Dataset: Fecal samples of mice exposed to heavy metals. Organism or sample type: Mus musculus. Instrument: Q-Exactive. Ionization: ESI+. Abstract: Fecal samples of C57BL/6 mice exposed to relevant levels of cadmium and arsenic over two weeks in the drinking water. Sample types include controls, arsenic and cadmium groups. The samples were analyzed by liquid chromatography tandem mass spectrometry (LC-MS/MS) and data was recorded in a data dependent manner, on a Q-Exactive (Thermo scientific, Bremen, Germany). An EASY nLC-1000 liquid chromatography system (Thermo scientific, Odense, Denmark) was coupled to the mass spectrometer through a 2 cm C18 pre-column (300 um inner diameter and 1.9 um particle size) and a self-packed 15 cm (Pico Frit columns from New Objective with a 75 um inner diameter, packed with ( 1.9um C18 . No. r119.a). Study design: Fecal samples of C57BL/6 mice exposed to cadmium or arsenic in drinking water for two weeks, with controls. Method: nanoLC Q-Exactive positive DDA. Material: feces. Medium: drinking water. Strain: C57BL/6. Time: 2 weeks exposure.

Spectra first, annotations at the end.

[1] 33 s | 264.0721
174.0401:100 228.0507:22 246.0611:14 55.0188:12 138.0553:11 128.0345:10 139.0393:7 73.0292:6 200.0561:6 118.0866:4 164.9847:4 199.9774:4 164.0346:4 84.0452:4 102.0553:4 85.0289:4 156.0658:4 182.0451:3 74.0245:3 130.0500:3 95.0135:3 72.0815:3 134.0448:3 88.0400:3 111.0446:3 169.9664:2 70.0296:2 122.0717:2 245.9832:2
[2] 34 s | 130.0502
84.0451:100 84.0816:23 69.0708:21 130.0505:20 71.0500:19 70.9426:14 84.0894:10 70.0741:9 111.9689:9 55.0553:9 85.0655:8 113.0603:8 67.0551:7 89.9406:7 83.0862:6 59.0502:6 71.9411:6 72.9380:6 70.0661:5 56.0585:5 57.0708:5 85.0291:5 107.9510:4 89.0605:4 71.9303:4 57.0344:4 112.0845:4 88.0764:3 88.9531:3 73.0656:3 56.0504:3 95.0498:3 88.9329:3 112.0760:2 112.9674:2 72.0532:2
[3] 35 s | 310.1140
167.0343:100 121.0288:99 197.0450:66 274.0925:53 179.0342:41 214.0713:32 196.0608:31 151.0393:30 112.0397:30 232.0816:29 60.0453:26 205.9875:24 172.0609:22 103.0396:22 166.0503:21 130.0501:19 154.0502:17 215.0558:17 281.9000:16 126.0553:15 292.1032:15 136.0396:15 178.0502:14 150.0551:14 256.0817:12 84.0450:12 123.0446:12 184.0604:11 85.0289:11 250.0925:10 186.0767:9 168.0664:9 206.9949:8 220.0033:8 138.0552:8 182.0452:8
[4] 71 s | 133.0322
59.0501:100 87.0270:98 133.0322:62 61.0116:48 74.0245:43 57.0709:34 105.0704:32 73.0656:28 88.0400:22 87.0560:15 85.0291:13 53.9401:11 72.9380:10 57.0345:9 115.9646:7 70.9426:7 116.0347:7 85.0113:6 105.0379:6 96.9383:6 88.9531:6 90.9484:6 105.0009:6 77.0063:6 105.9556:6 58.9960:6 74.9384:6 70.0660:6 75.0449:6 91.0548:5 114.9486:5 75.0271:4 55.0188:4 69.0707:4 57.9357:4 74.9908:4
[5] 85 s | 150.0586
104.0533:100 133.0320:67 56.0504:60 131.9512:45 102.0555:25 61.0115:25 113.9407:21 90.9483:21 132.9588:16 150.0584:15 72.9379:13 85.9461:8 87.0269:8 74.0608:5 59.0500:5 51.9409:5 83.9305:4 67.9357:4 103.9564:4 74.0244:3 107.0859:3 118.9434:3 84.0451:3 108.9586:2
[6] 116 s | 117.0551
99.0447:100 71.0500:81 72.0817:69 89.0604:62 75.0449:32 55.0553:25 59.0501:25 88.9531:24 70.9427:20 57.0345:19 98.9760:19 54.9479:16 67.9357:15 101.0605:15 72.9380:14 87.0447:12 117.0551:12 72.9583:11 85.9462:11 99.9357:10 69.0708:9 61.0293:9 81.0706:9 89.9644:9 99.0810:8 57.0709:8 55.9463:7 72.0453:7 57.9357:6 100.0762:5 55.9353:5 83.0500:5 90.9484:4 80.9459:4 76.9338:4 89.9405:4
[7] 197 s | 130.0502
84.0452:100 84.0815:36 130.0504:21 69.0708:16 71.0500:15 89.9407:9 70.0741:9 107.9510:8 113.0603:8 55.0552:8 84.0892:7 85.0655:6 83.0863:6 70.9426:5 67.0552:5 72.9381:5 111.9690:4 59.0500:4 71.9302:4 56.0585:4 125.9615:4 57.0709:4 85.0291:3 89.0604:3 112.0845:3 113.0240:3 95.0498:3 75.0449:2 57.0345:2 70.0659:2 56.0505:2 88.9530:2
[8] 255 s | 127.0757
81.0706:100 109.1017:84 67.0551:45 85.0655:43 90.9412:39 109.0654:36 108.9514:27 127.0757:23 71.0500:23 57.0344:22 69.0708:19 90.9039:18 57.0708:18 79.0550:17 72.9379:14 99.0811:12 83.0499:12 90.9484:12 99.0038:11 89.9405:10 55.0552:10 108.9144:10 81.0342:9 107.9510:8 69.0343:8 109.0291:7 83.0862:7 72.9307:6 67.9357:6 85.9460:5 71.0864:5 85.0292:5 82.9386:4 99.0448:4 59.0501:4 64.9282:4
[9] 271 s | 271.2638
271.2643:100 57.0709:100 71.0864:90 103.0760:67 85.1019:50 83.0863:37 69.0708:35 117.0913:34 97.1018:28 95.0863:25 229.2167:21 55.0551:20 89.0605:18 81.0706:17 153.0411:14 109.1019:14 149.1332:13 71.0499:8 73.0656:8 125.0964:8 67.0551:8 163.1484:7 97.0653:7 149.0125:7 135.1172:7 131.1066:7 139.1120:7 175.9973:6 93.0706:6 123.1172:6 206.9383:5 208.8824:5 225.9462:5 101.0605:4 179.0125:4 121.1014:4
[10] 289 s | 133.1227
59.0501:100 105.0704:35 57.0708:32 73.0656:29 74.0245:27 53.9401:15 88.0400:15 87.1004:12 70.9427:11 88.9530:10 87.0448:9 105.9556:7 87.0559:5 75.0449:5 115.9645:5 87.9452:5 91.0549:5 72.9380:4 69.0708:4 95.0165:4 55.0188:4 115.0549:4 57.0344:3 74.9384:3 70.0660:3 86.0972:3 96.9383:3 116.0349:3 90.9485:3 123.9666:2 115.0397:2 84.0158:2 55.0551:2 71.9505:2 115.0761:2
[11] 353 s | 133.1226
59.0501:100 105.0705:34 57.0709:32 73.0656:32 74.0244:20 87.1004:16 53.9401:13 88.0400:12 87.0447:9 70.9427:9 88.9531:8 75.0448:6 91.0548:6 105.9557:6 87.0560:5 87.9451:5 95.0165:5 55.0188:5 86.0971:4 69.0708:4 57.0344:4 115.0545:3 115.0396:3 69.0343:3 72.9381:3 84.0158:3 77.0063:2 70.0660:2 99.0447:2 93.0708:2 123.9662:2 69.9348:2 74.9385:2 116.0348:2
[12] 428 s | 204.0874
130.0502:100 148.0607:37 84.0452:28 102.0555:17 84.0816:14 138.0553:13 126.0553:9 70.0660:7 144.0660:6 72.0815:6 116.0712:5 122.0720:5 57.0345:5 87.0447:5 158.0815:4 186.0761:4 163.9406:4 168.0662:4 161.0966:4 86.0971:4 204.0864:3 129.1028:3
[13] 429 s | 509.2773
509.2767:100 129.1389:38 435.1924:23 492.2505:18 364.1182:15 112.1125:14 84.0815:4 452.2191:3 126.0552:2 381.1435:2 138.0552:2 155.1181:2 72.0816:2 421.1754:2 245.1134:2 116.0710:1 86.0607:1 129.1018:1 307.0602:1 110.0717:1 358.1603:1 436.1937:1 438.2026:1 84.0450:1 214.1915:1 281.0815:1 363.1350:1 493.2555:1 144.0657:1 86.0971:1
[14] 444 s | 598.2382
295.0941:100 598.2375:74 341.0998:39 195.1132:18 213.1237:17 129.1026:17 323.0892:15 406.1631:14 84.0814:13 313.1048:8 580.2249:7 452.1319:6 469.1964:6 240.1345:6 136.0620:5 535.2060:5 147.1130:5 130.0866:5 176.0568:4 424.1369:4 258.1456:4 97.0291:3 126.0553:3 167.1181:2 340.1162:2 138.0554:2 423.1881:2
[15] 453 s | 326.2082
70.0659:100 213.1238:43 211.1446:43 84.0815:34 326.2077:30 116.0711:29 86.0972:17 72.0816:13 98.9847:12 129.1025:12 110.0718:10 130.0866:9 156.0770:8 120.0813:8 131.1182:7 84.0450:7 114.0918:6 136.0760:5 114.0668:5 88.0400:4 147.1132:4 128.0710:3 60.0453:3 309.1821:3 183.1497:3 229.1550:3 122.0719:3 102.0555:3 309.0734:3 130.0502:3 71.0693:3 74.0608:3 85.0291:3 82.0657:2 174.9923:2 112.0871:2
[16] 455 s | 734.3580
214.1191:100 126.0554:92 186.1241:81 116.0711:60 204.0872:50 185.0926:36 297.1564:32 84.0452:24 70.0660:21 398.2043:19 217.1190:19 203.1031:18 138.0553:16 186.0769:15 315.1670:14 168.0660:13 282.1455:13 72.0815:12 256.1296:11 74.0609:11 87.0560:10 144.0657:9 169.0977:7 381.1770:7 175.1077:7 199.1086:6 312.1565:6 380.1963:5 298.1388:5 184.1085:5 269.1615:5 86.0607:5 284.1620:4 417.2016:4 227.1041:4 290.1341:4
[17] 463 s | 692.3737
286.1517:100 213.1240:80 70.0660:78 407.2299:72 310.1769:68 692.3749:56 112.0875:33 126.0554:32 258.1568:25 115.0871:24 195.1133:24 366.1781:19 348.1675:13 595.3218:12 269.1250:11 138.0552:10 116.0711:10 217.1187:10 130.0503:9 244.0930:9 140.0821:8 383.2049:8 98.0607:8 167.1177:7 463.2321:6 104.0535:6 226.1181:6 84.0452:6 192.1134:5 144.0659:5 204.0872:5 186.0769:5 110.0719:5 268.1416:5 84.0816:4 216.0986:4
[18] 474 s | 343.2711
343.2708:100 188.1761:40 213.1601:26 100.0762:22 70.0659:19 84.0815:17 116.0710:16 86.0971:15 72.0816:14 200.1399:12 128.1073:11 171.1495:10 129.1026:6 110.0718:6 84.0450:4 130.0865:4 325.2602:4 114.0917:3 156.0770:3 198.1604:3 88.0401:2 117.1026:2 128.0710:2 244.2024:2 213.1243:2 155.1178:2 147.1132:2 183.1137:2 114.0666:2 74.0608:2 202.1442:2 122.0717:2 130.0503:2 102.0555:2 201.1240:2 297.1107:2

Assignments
1 (264.0721): Tentative composition C9H14NO8+.
Annotated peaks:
  55.0188: C3H3O+
  73.0292: C3H5O2+
  118.0866: C5H12NO2+
  128.0345: C5H6NO3+
  138.0553: C7H8NO2+
  139.0393: C7H7O3+
  174.0401: C6H8NO5+
  200.0561: C8H10NO5+
  228.0507: C9H10NO6+
  246.0611: C9H12NO7+
2 (130.0502): The ion is C5H8NO3+.
Annotated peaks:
  55.0553: C4H7+
  59.0502: C3H7O+
  71.0500: C4H7O+
  84.0451: C4H6NO+
  85.0291: C4H5O2+
  130.0505: C5H8NO3+ (precursor)
Possible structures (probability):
  23% Pyroglutamic acid, O=C1CCC(C(=O)O)N1 as [M+H]+
  16% glutamic acid, NC(CCC(=O)O)C(=O)O as [M+H-H2O]+
  6% 4-hydroxy-2,3-dihydro-1H-pyrrole-2-carboxylic acid, O=C(O)C1CC(O)=CN1 as [M+H]+
  55% something else
3 (310.1140): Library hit: N-acetylneuraminate; C11H19NO9; [M+H]+; CC(O)=NC1C(O)CC(O)(C(=O)O)OC1C(O)C(O)CO. Could also be Aceneuramic acid (CC(=O)NC(C(O)CC(=O)C(=O)O)C(O)C(O)C(O)CO). Belongs to Organic oxygen compounds / Organooxygen compounds.
Annotated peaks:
  60.0453: C2H6NO+
  84.0450: C4H6NO+
  85.0289: C4H5O2+
  103.0396: C4H7O3+
  112.0397: C5H6NO2+
  121.0288: C7H5O2+
  123.0446: C7H7O2+
  126.0553: C6H8NO2+
  130.0501: C5H8NO3+
  136.0396: C7H6NO2+
  138.0552: C7H8NO2+
  150.0551: C8H8NO2+
  151.0393: C8H7O3+
  154.0502: C7H8NO3+
  166.0503: C8H8NO3+
  167.0343: C8H7O4+
  168.0664: C8H10NO3+
  172.0609: C7H10NO4+
  178.0502: C9H8NO3+
  179.0342: C9H7O4+
  182.0452: C8H8NO4+
  184.0604: C8H10NO4+
  186.0767: C8H12NO4+
  196.0608: C9H10NO4+
  197.0450: C9H9O5+
  214.0713: C9H12NO5+
  215.0558: C9H11O6+
  232.0816: C9H14NO6+
  250.0925: C9H16NO7+
  256.0817: C11H14NO6+
  274.0925: C11H16NO7+
  292.1032: C11H18NO8+
4 (133.0322): The ion is C5H9O2S+. Another ion of the same compound would help confirm this.
Annotated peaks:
  55.0188: C3H3O+
  57.0345: C3H5O+
  57.0709: C4H9+
  58.9960: C2H3S+
  59.0501: C3H7O+
  61.0116: C2H5S+
  69.0707: C5H9+
  73.0656: C4H9O+
  75.0449: C3H7O2+
  77.0063: C2H5OS+
  85.0113: C4H5S+
  85.0291: C4H5O2+
  87.0270: C4H7S+
  105.0009: C3H5O2S+
  105.0379: C4H9OS+
  133.0322: C5H9O2S+ (precursor)
5 (150.0586): C5H11NO2S, [M+H]+: Methionine or an isomer (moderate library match). CSCCC(N)C(=O)O. Class: Organic acids and derivatives > Carboxylic acids and derivatives.
Annotated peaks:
  56.0504: C3H6N+
  61.0115: C2H5S+
  74.0244: C2H4NO2+
  74.0608: C3H8NO+
  84.0451: C4H6NO+
  87.0269: C4H7S+
  102.0555: C4H8NO2+
  104.0533: C4H10NS+
  133.0320: C5H9O2S+
  150.0584: C5H12NO2S+ (precursor)
6 (117.0551): Likely formula C5H8O3 ([M+H]+, ion C5H9O3+).
Annotated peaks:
  55.0553: C4H7+
  57.0345: C3H5O+
  59.0501: C3H7O+
  61.0293: C2H5O2+
  71.0500: C4H7O+
  75.0449: C3H7O2+
  87.0447: C4H7O2+
  89.0604: C4H9O2+
  99.0447: C5H7O2+
  117.0551: C5H9O3+ (precursor)
Possible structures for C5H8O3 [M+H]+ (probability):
  13% Levulinic acid, CC(=O)CCC(=O)O
  3% 5-hydroxypentane-2,3-dione, CC(=O)C(=O)CCO
  84% something else
7 (130.0502): The ion is C5H8NO3+. (p = 0.92).
Annotated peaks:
  55.0552: C4H7+
  59.0500: C3H7O+
  71.0500: C4H7O+
  84.0452: C4H6NO+
  130.0504: C5H8NO3+ (precursor)
Possible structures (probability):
  23% Pyroglutamic acid, O=C1CCC(C(=O)O)N1 as [M+H]+
  16% glutamic acid, NC(CCC(=O)O)C(=O)O as [M+H-H2O]+
  6% 4-hydroxy-2,3-dihydro-1H-pyrrole-2-carboxylic acid, O=C(O)C1CC(O)=CN1 as [M+H]+
  55% something else
8 (127.0757): The ion is C7H11O2+. (p = 1.00).
Annotated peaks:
  55.0552: C4H7+
  57.0344: C3H5O+
  57.0708: C4H9+
  59.0501: C3H7O+
  67.0551: C5H7+
  69.0343: C4H5O+
  69.0708: C5H9+
  71.0500: C4H7O+
  71.0864: C5H11+
  79.0550: C6H7+
  81.0342: C5H5O+
  81.0706: C6H9+
  83.0499: C5H7O+
  83.0862: C6H11+
  85.0292: C4H5O2+
  85.0655: C5H9O+
  99.0448: C5H7O2+
  99.0811: C6H11O+
  109.0654: C7H9O+
  127.0757: C7H11O2+ (precursor)
9 (271.2638): Likely formula C17H34O2 ([M+H]+, ion C17H35O2+). Class: Fatty Acyls.
Annotated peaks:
  55.0551: C4H7+
  57.0709: C4H9+
  67.0551: C5H7+
  69.0708: C5H9+
  71.0499: C4H7O+
  71.0864: C5H11+
  73.0656: C4H9O+
  81.0706: C6H9+
  83.0863: C6H11+
  85.1019: C6H13+
  93.0706: C7H9+
  95.0863: C7H11+
  97.0653: C6H9O+
  97.1018: C7H13+
  101.0605: C5H9O2+
  103.0760: C5H11O2+
  109.1019: C8H13+
  117.0913: C6H13O2+
  121.1014: C9H13+
  123.1172: C9H15+
  125.0964: C8H13O+
  131.1066: C7H15O2+
  135.1172: C10H15+
  139.1120: C9H15O+
  149.1332: C11H17+
  229.2167: C14H29O2+
  271.2643: C17H35O2+ (precursor)
Possible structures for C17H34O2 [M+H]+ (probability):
  38% Methyl hexadecanoate, CCCCCCCCCCCCCCCC(=O)OC
  62% something else
10 (133.1227): Likely formula C7H16O2 ([M+H]+, ion C7H17O2+).
Annotated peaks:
  57.0708: C4H9+
  59.0501: C3H7O+
  69.0708: C5H9+
  73.0656: C4H9O+
  75.0449: C3H7O2+
11 (133.1226): Likely formula C7H16O2 ([M+H]+, ion C7H17O2+).
Annotated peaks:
  57.0344: C3H5O+
  57.0709: C4H9+
  59.0501: C3H7O+
  69.0708: C5H9+
  73.0656: C4H9O+
  75.0448: C3H7O2+
12 (204.0874): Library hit: CCC(=O)NC(CCC(=O)O)C(=O)O; C8H13NO5; [M+H]+.
Annotated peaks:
  57.0345: C3H5O+
  70.0660: C4H8N+
  72.0815: C4H10N+
  84.0452: C4H6NO+
  84.0816: C5H10N+
  86.0971: C5H12N+
  87.0447: C4H7O2+
  102.0555: C4H8NO2+
  116.0712: C5H10NO2+
  126.0553: C6H8NO2+
  130.0502: C5H8NO3+ (*C(NC(=O)CC)C(=O)O)
  138.0553: C7H8NO2+
  144.0660: C6H10NO3+ (*CC(NC(=O)CC)C(=O)O)
  148.0607: C5H10NO4+ (*NC(CCC(=O)O)C(=O)O)
  158.0815: C7H12NO3+
  168.0662: C8H10NO3+
  186.0761: C8H12NO4+
  204.0864: C8H14NO5+ (precursor)
13 (509.2773): Likely formula C28H36N4O5 ([M+H]+, ion C28H37N4O5+). (p = 0.95).
Annotated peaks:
  72.0816: C4H10N+
  84.0815: C5H10N+
  112.1125: C7H14N+
  126.0552: C6H8NO2+
  129.1389: C7H17N2+
  138.0552: C7H8NO2+
  155.1181: C8H15N2O+
  245.1134: C10H17N2O5+
  421.1754: C24H25N2O5+
  435.1924: C25H27N2O5+
  452.2191: C25H30N3O5+
  492.2505: C28H34N3O5+
  509.2767: C28H37N4O5+ (precursor)
14 (598.2382): Likely formula C26H31N9O8 ([M+H]+, ion C26H32N9O8+). Class: Carboxylic acids and derivatives. (p = 0.98).
Annotated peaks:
  84.0814: C5H10N+
  129.1026: C6H13N2O+
  130.0866: C6H12NO2+
  136.0620: C5H6N5+
  147.1130: C6H15N2O2+
  195.1132: C10H15N2O2+
  213.1237: C10H17N2O3+
  240.1345: C11H18N3O3+
  452.1319: C20H18N7O6+
  469.1964: C21H25N8O5+
  535.2060: C25H27N8O6+
  598.2375: C26H32N9O8+ (precursor)
Possible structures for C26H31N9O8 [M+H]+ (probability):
  9% NCCCCC(NC(=O)CCC(NC(=O)c1ccc(N(C=O)Cc2cnc3nc(N)[nH]c(=O)c3n2)cc1)C(=O)O)C(=O)O (in silico)
  3% Nc1nc2ncc(CN(C=O)c3ccc(C(=O)NC(CCC(=O)NCCCCC(N)C(=O)O)C(=O)O)cc3)nc2c(=O)[nH]1 (in silico)
  88% something else
15 (326.2082): Likely formula C16H27N3O4 ([M+H]+, ion C16H28N3O4+). Class: Polypeptides.
Annotated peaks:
  70.0659: C4H8N+
  72.0816: C4H10N+
  84.0450: C4H6NO+
  84.0815: C5H10N+
  86.0972: C5H12N+
  88.0400: C3H6NO2+
  110.0718: C5H8N3+
  114.0668: C4H8N3O+
  114.0918: C6H12NO+
  116.0711: C5H10NO2+
  120.0813: C8H10N+
  129.1025: C6H13N2O+
  130.0866: C6H12NO2+
  131.1182: C6H15N2O+
  136.0760: C8H10NO+
  156.0770: C6H10N3O2+
  211.1446: C11H19N2O2+
  213.1238: C10H17N2O3+
  326.2077: C16H28N3O4+ (precursor)
Possible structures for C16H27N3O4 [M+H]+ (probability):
  54% Ile-Pro-Pro, CCC(C)C(N)C(=O)N1CCCC1C(=O)N1CCCC1C(=O)O
  13% Leu-Pro-Pro, CC(C)CC(N)C(=O)N1CCCC1C(=O)N1CCCC1C(=O)O
  33% something else
16 (734.3580): Likely formula C30H51N7O14 ([M+H]+, ion C30H52N7O14+). Class: Carboxylic acids and derivatives. (p = 0.93).
Annotated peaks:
  70.0660: C4H8N+
  72.0815: C4H10N+
  74.0609: C3H8NO+
  84.0452: C4H6NO+
  86.0607: C4H8NO+
  87.0560: C3H7N2O+
  116.0711: C5H10NO2+
  126.0554: C6H8NO2+
  138.0553: C7H8NO2+
  144.0657: C6H10NO3+
  168.0660: C8H10NO3+
  169.0977: C8H13N2O2+
  175.1077: C7H15N2O3+
  184.1085: C8H14N3O2+
  185.0926: C8H13N2O3+
  186.0769: C8H12NO4+
  186.1241: C8H16N3O2+
  199.1086: C9H15N2O3+
  203.1031: C8H15N2O4+
  204.0872: C8H14NO5+
  214.1191: C9H16N3O3+
  217.1190: C9H17N2O4+
  256.1296: C11H18N3O4+
  282.1455: C13H20N3O4+
17 (692.3737): Likely formula C31H49N9O9 ([M+H]+, ion C31H50N9O9+).
Annotated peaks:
  70.0660: C4H8N+
  84.0452: C4H6NO+
  84.0816: C5H10N+
  98.0607: C5H8NO+
  110.0719: C5H8N3+
  112.0875: C5H10N3+
  115.0871: C5H11N2O+
  116.0711: C5H10NO2+
  126.0554: C6H8NO2+
  130.0503: C5H8NO3+
  138.0552: C7H8NO2+
  140.0821: C6H10N3O+
  144.0659: C6H10NO3+
  186.0769: C8H12NO4+
  192.1134: C10H14N3O+
  195.1133: C10H15N2O2+
  204.0872: C8H14NO5+
  213.1240: C10H17N2O3+
  216.0986: C8H14N3O4+
  217.1187: C9H17N2O4+
  244.0930: C9H14N3O5+
  258.1568: C10H20N5O3+
  310.1769: C15H24N3O4+
  595.3218: C26H43N8O8+
  692.3749: C31H50N9O9+ (precursor)
18 (343.2711): Likely formula C17H34N4O3 ([M+H]+, ion C17H35N4O3+).
Annotated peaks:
  70.0659: C4H8N+
  72.0816: C4H10N+
  74.0608: C3H8NO+
  84.0450: C4H6NO+
  84.0815: C5H10N+
  86.0971: C5H12N+
  88.0401: C3H6NO2+
  100.0762: C5H10NO+
  102.0555: C4H8NO2+
  110.0718: C5H8N3+
  114.0666: C4H8N3O+
  114.0917: C6H12NO+
  116.0710: C5H10NO2+
  117.1026: C5H13N2O+
  122.0717: C6H8N3+
  128.0710: C6H10NO2+
  128.1073: C7H14NO+
  129.1026: C6H13N2O+
  130.0503: C5H8NO3+
  130.0865: C6H12NO2+
  147.1132: C6H15N2O2+
  155.1178: C8H15N2O+
  156.0770: C6H10N3O2+
  171.1495: C9H19N2O+
  183.1137: C9H15N2O2+
  188.1761: C9H22N3O+
  198.1604: C10H20N3O+
  200.1399: C9H18N3O2+
  201.1240: C9H17N2O3+
  213.1243: C10H17N2O3+
  213.1601: C11H21N2O2+
  244.2024: C12H26N3O2+
  325.2602: C17H33N4O2+
  343.2708: C17H35N4O3+ (precursor)
